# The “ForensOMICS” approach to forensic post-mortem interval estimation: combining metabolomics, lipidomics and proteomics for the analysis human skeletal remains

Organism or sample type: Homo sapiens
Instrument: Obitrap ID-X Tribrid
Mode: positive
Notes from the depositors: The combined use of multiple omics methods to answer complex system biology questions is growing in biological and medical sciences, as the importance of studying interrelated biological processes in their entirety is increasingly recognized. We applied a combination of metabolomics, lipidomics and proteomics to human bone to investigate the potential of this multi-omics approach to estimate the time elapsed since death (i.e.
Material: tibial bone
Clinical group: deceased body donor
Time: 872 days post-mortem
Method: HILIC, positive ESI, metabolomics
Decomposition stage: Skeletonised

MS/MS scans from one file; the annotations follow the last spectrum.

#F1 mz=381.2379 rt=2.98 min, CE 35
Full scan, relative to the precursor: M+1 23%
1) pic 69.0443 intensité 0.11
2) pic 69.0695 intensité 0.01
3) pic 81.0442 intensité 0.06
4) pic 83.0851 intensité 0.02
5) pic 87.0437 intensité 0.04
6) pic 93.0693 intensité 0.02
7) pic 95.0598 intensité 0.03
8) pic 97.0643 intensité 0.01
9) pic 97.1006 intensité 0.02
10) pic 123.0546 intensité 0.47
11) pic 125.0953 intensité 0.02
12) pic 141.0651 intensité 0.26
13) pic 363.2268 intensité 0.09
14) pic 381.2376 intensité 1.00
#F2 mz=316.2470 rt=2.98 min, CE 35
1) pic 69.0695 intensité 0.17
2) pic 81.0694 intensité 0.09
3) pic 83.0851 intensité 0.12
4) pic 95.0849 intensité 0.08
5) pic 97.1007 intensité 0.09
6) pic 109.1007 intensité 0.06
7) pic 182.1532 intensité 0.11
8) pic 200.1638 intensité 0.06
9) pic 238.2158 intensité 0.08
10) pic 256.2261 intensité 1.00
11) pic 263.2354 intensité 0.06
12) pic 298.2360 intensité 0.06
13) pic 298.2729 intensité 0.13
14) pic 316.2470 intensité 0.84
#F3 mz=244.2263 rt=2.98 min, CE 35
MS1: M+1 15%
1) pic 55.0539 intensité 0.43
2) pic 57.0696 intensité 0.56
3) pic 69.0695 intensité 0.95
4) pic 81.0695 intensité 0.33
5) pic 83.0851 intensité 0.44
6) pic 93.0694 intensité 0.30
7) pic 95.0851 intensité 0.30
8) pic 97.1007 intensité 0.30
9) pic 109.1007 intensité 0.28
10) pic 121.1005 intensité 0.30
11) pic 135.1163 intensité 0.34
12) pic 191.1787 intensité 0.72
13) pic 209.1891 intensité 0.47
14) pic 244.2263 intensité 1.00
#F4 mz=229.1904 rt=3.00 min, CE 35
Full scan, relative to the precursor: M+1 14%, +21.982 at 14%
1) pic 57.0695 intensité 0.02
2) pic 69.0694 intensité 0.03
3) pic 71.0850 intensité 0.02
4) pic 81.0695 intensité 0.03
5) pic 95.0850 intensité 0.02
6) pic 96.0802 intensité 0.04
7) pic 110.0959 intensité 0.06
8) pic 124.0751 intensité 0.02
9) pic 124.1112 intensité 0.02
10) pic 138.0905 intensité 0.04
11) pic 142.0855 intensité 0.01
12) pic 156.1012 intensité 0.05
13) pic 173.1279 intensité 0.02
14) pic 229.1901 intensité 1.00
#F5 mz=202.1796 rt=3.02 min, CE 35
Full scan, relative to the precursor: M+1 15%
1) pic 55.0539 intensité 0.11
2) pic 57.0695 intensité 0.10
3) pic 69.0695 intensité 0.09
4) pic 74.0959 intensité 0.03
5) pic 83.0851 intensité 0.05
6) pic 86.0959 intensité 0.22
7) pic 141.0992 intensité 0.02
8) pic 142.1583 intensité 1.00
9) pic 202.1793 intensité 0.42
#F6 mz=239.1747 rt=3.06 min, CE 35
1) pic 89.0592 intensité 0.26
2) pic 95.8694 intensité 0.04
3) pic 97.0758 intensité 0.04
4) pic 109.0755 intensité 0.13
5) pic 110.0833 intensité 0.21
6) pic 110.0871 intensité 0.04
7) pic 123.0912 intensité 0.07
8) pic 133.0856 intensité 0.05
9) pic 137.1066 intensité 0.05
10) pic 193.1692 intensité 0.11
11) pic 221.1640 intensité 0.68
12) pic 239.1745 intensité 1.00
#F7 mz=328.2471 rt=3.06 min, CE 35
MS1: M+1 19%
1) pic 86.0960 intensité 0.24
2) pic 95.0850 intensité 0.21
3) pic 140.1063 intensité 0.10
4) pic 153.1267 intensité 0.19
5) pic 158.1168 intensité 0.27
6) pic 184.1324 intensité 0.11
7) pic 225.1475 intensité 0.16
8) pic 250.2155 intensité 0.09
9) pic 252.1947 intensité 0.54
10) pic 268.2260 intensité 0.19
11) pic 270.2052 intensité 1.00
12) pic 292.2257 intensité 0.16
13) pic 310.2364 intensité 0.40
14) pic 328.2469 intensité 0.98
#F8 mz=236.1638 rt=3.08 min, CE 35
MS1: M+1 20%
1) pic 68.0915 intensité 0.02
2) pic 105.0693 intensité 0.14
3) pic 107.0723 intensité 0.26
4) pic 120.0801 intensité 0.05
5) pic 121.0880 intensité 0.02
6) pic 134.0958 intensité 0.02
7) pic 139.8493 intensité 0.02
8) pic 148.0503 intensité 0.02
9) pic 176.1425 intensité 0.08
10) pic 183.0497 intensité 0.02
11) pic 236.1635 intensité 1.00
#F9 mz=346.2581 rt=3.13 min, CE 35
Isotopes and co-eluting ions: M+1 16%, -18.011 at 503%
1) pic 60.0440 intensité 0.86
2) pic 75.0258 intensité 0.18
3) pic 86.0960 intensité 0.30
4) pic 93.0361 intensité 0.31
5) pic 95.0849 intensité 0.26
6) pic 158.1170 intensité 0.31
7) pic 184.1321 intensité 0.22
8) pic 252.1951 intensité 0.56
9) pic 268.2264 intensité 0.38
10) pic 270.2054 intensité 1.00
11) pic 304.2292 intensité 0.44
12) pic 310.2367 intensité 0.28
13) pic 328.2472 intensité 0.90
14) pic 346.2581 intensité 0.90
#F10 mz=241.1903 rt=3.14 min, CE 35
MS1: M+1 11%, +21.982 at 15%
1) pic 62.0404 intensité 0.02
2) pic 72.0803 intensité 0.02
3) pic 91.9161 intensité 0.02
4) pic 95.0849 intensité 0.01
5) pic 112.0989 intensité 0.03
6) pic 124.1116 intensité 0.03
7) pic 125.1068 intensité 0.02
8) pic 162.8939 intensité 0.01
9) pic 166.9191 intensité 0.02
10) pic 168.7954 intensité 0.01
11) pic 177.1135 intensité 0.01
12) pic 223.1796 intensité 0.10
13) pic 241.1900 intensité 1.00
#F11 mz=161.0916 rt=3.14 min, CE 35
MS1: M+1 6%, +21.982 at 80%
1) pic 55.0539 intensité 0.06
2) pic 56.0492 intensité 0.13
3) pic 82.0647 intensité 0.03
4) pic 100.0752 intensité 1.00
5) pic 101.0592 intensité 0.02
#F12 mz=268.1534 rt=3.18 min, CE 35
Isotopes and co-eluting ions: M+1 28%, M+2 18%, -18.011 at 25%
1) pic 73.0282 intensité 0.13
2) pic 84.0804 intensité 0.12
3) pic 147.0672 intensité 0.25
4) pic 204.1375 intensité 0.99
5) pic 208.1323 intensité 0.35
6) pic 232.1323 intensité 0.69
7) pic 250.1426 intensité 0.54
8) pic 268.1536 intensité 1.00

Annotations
F1 (381.2379): Level 4: C20H32N2O5 | [M+H]+.
Peak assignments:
  381.2376 C20H33N2O5+ precursor
  363.2268 C20H31N2O4+ loss of H2O
  141.0651 C6H9N2O2+
  125.0953 C8H13O+
  123.0546 C6H7N2O+
  97.1006 C7H13+
  95.0598 C5H7N2+
  87.0437 C4H7O2+
  81.0442 C4H5N2+
  69.0443 C3H5N2+
F2 (316.2470): The ion is C17H34NO4+.
Peak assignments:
  316.2470 C17H34NO4+ precursor
  298.2360 C17H32NO3+ loss of H2O
  256.2261 C15H30NO2+ loss of C2H4O2
  238.2158 C15H28NO+ loss of C2H6O3
  200.1638 C11H22NO2+
  182.1532 C11H20NO+
  109.1007 C8H13+
  97.1007 C7H13+
  95.0849 C7H11+
  83.0851 C6H11+
  81.0694 C6H9+
  69.0695 C5H9+
F3 (244.2263): The ion is C14H30NO2+. Class: Fatty Acyls.
Peak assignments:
  244.2263 C14H30NO2+ precursor
  209.1891 C14H25O+ loss of H2O + NH3
  191.1787 C14H23+ loss of 2 H2O + NH3
  121.1005 C9H13+
  109.1007 C8H13+
  97.1007 C7H13+
  95.0851 C7H11+
  93.0694 C7H9+
  83.0851 C6H11+
  81.0695 C6H9+
  69.0695 C5H9+
  57.0696 C4H9+
  55.0539 C4H7+
F4 (229.1904): Ion C12H25N2O2+, likely [M+H]+ of C12H24N2O2; structure open.
Peak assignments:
  229.1901 C12H25N2O2+ precursor
  173.1279 C8H17N2O2+ loss of C4H8
  156.1012 C8H14NO2+ loss of C4H11N
  142.0855 C7H12NO2+ loss of C5H13N
  124.1112 C8H14N+
  124.0751 C7H10NO+
  110.0959 C7H12N+
  96.0802 C6H10N+
  95.0850 C7H11+
  81.0695 C6H9+
  71.0850 C5H11+
  69.0694 C5H9+
  57.0695 C4H9+
F5 (202.1796): Ion C11H24NO2+, likely [M+H]+ of C11H23NO2; structure open.
Peak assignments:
  202.1793 C11H24NO2+ precursor
  142.1583 C9H20N+ loss of C2H4O2
  86.0959 C5H12N+
  83.0851 C6H11+
  69.0695 C5H9+
  57.0695 C4H9+
  55.0539 C4H7+
F6 (239.1747): Ion C13H23N2O2+, likely [M+H]+ of C13H22N2O2; structure open.
Peak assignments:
  239.1745 C13H23N2O2+ precursor
  221.1640 C13H21N2O+ loss of H2O
  193.1692 C12H21N2+ loss of CH2O2
  137.1066 C8H13N2+
  123.0912 C7H11N2+
  109.0755 C6H9N2+
  97.0758 C5H9N2+
F7 (328.2471): The ion is C18H34NO4+. Co-elutes with F9, which gives this ion as a fragment: possibly formed in the source.
Peak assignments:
  328.2469 C18H34NO4+ precursor
  310.2364 C18H32NO3+ loss of H2O
  292.2257 C18H30NO2+ loss of 2 H2O
  270.2052 C15H28NO3+ loss of C3H6O
  268.2260 C16H30NO2+ loss of C2H4O2
  252.1947 C15H26NO2+ loss of C3H8O2
  250.2155 C16H28NO+ loss of C2H6O3
  225.1475 C13H21O3+
  184.1324 C10H18NO2+
  158.1168 C8H16NO2+
  153.1267 C10H17O+
  140.1063 C8H14NO+
  95.0850 C7H11+
  86.0960 C5H12N+
F8 (236.1638): Ion C14H22NO2+, likely [M+H]+ of C14H21NO2; structure open.
Peak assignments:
  236.1635 C14H22NO2+ precursor
  176.1425 C12H18N+ loss of C2H4O2
  134.0958 C9H12N+
  120.0801 C8H10N+
  107.0723 C7H9N+•
  105.0693 C8H9+
F9 (346.2581): Ion C18H36NO5+, likely [M+H]+ of C18H35NO5; structure open.
Peak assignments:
  346.2581 C18H36NO5+ precursor
  328.2472 C18H34NO4+ loss of H2O
  310.2367 C18H32NO3+ loss of 2 H2O
  270.2054 C15H28NO3+ loss of C3H8O2
  268.2264 C16H30NO2+ loss of C2H6O3
  252.1951 C15H26NO2+ loss of C3H10O3
  184.1321 C10H18NO2+
  158.1170 C8H16NO2+
  95.0849 C7H11+
  86.0960 C5H12N+
  60.0440 C2H6NO+
F10 (241.1903): Ion formula probably C13H25N2O2+.
Peak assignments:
  241.1900 C13H25N2O2+ precursor
  223.1796 C13H23N2O+ loss of H2O
  125.1068 C7H13N2+
  124.1116 C8H14N+
  95.0849 C7H11+
  72.0803 C4H10N+
F11 (161.0916): Ion C6H13N2O3+, likely [M+H]+ of C6H12N2O3; structure open.
Chance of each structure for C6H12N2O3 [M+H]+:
  5-(carbamoylamino)pentanoic acid, NC(=O)NCCCCC(=O)O (0.35)
  not listed (0.65)
Peak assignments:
  100.0752 C5H10NO+ loss of CH3NO2
  56.0492 C3H6N+
  55.0539 C4H7+
F12 (268.1534): Ion C14H22NO4+, likely [M+H]+ of C14H21NO4; structure open.
Peak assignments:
  268.1536 C14H22NO4+ precursor
  250.1426 C14H20NO3+ loss of H2O
  232.1323 C14H18NO2+ loss of 2 H2O
  208.1323 C12H18NO2+ loss of C2H4O2
  204.1375 C13H18NO+ loss of CH2O2 + H2O
  147.0672 C9H9NO+•
  84.0804 C5H10N+
  73.0282 C3H5O2+
